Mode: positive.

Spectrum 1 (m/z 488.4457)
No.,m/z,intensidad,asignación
1,81.0705,9,C6H9+
2,91.0547,8,C7H7+
3,93.0703,100,C7H9+
4,95.0859,7,C7H11+
5,97.1016,5,C7H13+
6,105.0702,7,C8H9+
7,107.0858,7,C8H11+
8,109.1015,7,C8H13+
9,110.0967,24,C7H12N+
10,125.0961,6,C8H13O+
11,133.1012,72,C10H13+
12,150.0911,5,C9H12NO+
13,150.1277,16,C10H16N+
14,151.1117,52,C10H15O+
15,168.1382,72,C10H18NO+
16,321.3150,5,C22H41O+ loss of C10H17NO
17,338.3413,15,
18,488.4464,48,C32H58NO2+ (precursor)
What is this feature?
Composition C32H58NO2+; not identified further. RT 811 s.

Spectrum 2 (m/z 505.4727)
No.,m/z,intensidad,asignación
1,81.0704,6,C6H9+
2,107.0859,13,C8H11+
3,121.1013,7,C9H13+
4,131.0855,8,C10H11+
5,148.1120,13,C10H14N+
6,149.0962,48,C10H13O+
7,150.0998,20,
8,166.1227,70,C10H16NO+
9,167.1066,18,C10H15O2+
10,167.1260,31,
11,168.1110,8,
12,168.1383,100,C10H18NO+
13,184.1333,12,C10H18NO2+
14,185.1368,6,
15,185.1648,58,C10H21N2O+
16,339.3454,7,
17,487.4338,9,
18,488.4467,9,C32H58NO2+ loss of NH3
Which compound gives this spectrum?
Best ion formula, uncertain: C32H61N2O2+. This ion alone may not settle the call. RT 814 s.

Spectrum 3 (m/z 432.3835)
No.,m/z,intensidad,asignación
1,84.0814,4,
2,94.0656,51,C6H8N+
3,95.0495,6,C6H7O+
4,112.0760,100,C6H10NO+
5,432.3853,14,C28H50NO2+ (precursor)
Best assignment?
Best ion formula, uncertain: C28H50NO2+. RT 817 s.

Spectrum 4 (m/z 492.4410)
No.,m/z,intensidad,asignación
1,81.0704,4,C6H9+
2,95.0860,19,C7H11+
3,97.0652,10,C6H9O+
4,97.1016,7,C7H13+
5,107.0859,5,C8H11+
6,109.1015,8,C8H13+
7,123.0806,4,
8,137.0960,5,C9H13O+
9,140.1070,43,C8H14NO+
10,154.1227,7,C9H16NO+
11,155.0702,5,C8H11O3+
12,155.1067,10,C9H15O2+
13,172.1332,100,C9H18NO2+
14,460.4167,3,
15,492.4416,20,C31H58NO3+ (precursor)
Annotation?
C31H58NO3+; most likely C31H57NO3 as [M+H]+. No structure assigned. RT 817 s.

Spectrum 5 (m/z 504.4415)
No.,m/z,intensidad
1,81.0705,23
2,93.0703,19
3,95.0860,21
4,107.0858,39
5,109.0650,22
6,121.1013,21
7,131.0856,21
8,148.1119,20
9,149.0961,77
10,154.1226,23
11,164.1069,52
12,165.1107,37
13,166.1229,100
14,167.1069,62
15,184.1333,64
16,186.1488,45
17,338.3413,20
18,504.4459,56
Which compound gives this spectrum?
Unknown. RT 820 s.

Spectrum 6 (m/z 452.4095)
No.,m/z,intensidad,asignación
1,81.0705,7,C6H9+
2,83.0861,8,C6H11+
3,86.0606,68,C4H8NO+
4,88.0762,23,C4H10NO+
5,89.0602,21,
6,95.0860,8,C7H11+
7,100.0762,10,C5H10NO+
8,101.0965,5,C6H13O+
9,104.0711,5,C4H10NO2+
10,109.1016,4,C8H13+
11,132.0806,5,C9H10N+
12,133.0860,15,
13,160.1332,90,C8H18NO2+
14,239.1489,20,
15,317.2834,4,
16,334.3103,58,C22H40NO+ loss of C6H14O2
17,336.3258,13,
18,452.4098,100,C28H54NO3+ (precursor)
Annotation?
Composition C28H54NO3+; not identified further. Likely class: Organooxygen compounds. RT 823 s.

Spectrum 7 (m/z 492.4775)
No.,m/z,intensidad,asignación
1,81.0705,11,C6H9+
2,83.0862,4,
3,93.0704,4,
4,95.0860,23,C7H11+
5,97.1016,7,C7H13+
6,109.1016,11,C8H13+
7,119.0856,3,
8,137.0961,37,C9H13O+
9,140.1069,24,C8H14NO+
10,154.1226,18,C9H16NO+
11,154.1590,8,C10H20N+
12,155.1066,15,C9H15O2+
13,172.1333,47,C9H18NO2+
14,172.1695,100,C10H22NO+
15,179.1432,3,
16,338.3413,4,
17,474.4272,5,
18,492.4836,38,C32H62NO2+ (precursor)
What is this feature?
Best ion formula, uncertain: C32H62NO2+. RT 824 s.

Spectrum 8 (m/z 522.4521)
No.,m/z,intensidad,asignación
1,81.0705,8,C6H9+
2,93.0702,8,C7H9+
3,95.0860,10,C7H11+
4,107.0860,10,C8H11+
5,109.1015,28,C8H13+
6,125.0961,8,C8H13O+
7,135.0806,8,C9H11O+
8,152.1068,22,C9H14NO+
9,153.0909,25,C9H13O2+
10,167.1069,8,C10H15O2+
11,170.1176,100,C9H16NO2+
12,184.1332,8,C10H18NO2+
13,185.1173,12,C10H17O3+
14,202.1436,56,C10H20NO3+
15,472.4152,13,C31H54NO2+ loss of CH6O2
16,486.4296,10,
17,490.4256,59,C31H56NO3+ loss of CH4O
18,522.4537,11,C32H60NO4+ (precursor)
What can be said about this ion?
Best ion formula, uncertain: C32H60NO4+. RT 824 s.

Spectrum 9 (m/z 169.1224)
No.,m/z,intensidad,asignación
1,81.0705,11,C6H9+ loss of C4H8O2
2,85.0768,4,
3,91.0547,11,C7H7+ loss of C3H10O2
4,93.0704,100,C7H9+ loss of C3H8O2
5,95.0496,14,C6H7O+ loss of C4H10O
6,97.0765,4,
7,105.0702,12,C8H9+ loss of C2H8O2
8,107.0859,11,C8H11+ loss of C2H6O2
9,109.0651,5,C7H9O+ loss of C3H8O
10,109.1014,6,C8H13+ loss of C2H4O2
11,110.0716,4,
12,111.0807,20,C7H11O+ loss of C3H6O
13,111.0920,19,
14,123.1170,8,C9H15+ loss of CH2O2
15,126.1027,4,
16,133.1013,41,C10H13+ loss of 2 H2O
17,151.1117,16,C10H15O+ loss of H2O
18,152.1181,7,
Identity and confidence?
C10H17O2+; most likely C10H16O2 as [M+H]+. No structure assigned. RT 826 s.

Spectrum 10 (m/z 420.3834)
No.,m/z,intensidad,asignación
1,81.0705,6,C6H9+
2,82.0657,38,C5H8N+
3,83.0497,7,C5H7O+
4,83.0861,2,C6H11+
5,93.0703,3,C7H9+
6,95.0859,5,C7H11+
7,97.1015,2,C7H13+
8,100.0761,55,C5H10NO+
9,105.0702,5,C8H9+
10,107.0859,3,C8H11+
11,109.1014,3,C8H13+
12,119.0858,3,C9H11+
13,121.1015,3,C9H13+
14,133.1012,2,
15,135.1165,2,C10H15+
16,371.3297,6,
17,388.3572,17,C26H46NO+ loss of CH4O
18,420.3834,100,C27H50NO2+ (precursor)
Which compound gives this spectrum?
Best ion formula, uncertain: C27H50NO2+. RT 828 s.

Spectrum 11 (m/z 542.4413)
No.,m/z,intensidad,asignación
1,81.0705,9,C6H9+
2,91.0547,14,C7H7+
3,93.0704,40,C7H9+
4,95.0861,11,C7H11+
5,99.1172,10,C7H15+
6,109.1015,12,C8H13+
7,111.1171,50,C8H15+
8,119.0857,100,C9H11+
9,121.1014,21,C9H13+
10,127.1119,9,C8H15O+
11,129.1275,7,C8H17O+
12,137.0961,45,C9H13O+
13,157.1225,7,C9H17O2+
14,243.1954,49,C14H27O3+
15,265.2160,10,C17H29O2+
16,271.1902,73,C15H27O4+
17,379.2843,15,
18,397.2952,7,C23H41O5+ loss of C8H19NO
Which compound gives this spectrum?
C31H60NO6+; most likely C31H56O6 as [M+NH4]+. No structure assigned. RT 830 s.

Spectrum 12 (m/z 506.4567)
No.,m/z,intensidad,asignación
1,95.0859,4,
2,109.1014,8,C8H13+
3,137.0960,3,
4,154.1225,57,C9H16NO+
5,186.1486,100,C10H20NO2+
6,474.4299,6,
7,506.4563,27,C32H60NO3+ (precursor)
Identity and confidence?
C32H60NO3+; most likely C32H59NO3 as [M+H]+. No structure assigned. RT 832 s.
Possible structures for C32H59NO3 [M+H]+ (probability): CCCCCCCCC=CCCCCCCCCCCCC(=O)NCC1(CC(=O)OC)CCCCC1 (in silico): 0.20 | none of these: 0.80

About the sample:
Species named by the depositors: Microbiota
Mass spectrometer: Q Exactive
Sample metadata: material: coral reef dissolved organic matter; method: Q Exactive
Data set: 190325 TX CU18 MCSMAC MeOH H20 FA
Accession: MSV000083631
